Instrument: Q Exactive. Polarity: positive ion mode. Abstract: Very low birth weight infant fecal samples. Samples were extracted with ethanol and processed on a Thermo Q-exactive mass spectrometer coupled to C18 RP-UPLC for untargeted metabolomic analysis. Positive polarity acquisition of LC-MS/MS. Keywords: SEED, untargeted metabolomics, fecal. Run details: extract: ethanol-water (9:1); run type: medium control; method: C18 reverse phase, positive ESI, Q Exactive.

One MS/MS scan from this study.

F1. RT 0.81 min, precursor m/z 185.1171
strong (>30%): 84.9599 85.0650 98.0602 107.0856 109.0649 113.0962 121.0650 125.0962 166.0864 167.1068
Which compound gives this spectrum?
Likely formula C10H16O3 ([M+H]+, ion C10H17O3+).
Assigned peaks: 85.0650 C5H9O+ | 107.0856 C8H11+ | 109.0649 C7H9O+ | 113.0962 C7H13O+ | 121.0650 C8H9O+ | 125.0962 C8H13O+ | 167.1068 C10H15O2+
